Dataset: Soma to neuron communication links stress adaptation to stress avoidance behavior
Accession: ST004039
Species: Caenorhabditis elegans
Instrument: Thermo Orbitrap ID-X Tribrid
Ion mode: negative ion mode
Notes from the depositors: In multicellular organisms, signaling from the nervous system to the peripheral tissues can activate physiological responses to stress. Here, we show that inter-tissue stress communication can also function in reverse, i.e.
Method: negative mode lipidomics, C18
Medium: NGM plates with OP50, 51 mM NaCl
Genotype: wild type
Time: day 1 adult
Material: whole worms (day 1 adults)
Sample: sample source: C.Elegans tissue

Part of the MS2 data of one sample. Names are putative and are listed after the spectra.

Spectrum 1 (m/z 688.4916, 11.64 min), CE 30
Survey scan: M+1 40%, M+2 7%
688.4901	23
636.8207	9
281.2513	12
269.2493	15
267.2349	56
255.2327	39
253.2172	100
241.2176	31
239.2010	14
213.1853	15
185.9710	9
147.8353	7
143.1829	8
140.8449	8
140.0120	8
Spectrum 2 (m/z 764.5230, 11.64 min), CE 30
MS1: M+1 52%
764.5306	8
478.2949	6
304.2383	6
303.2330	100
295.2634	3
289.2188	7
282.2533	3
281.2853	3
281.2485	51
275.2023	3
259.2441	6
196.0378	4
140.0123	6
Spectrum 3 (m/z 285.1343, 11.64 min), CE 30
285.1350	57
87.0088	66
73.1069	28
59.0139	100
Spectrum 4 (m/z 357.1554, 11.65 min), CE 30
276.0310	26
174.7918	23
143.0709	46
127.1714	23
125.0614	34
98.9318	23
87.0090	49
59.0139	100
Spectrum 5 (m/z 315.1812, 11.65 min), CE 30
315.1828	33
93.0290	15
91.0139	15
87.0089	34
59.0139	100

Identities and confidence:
1 (688.4916): phosphatidylethanolamine; PE 32:1; C37H72NO8P; [M-H]-. Sum composition; the individual chains are not resolved.
Peak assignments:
688.4901 C37H71NO8P- precursor
269.2493 C17H33O2-
255.2327 C16H31O2-
253.2172 C16H29O2-
241.2176 C15H29O2-
239.2010 C15H27O2-
213.1853 C13H25O2-
140.0120 C2H7NO4P-
2 (764.5230): PE 18:1_20:4, C43H76NO8P, [M-H]-; phosphatidylethanolamine by its class-specific fragments. Chain lengths come from the fragments; sn-positions and double-bond positions are open.
Peak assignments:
764.5306 C43H75NO8P- precursor
478.2949 C23H45NO7P-
303.2330 C20H31O2-
281.2485 C18H33O2-
259.2441 C19H31-
196.0378 C5H11NO5P-
140.0123 C2H7NO4P-
3 (285.1343): Ion formula C14H21O6-; adduct and structure open.
Candidates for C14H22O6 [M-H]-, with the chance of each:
2-(3,7-dimethylocta-2,6-dienoxy)-3-hydroxybutanedioic acid, CC(C)=CCCC(C)=CCOC(C(=O)O)C(O)C(=O)O, p=18%
none of these, p=82%
Peak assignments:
285.1350 C14H21O6- precursor
87.0088 C3H3O3- (C11H18O3 lost)
59.0139 C2H3O2-
4 (357.1554): Ion formula C17H25O8-; adduct and structure open. Confidence 0.96.
Peak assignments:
143.0709 C7H11O3-
125.0614 C7H9O2-
87.0090 C3H3O3-
59.0139 C2H3O2-
5 (315.1812): Ion formula C16H27O6-; adduct and structure open.
Peak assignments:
315.1828 C16H27O6- precursor
87.0089 C3H3O3-
59.0139 C2H3O2-
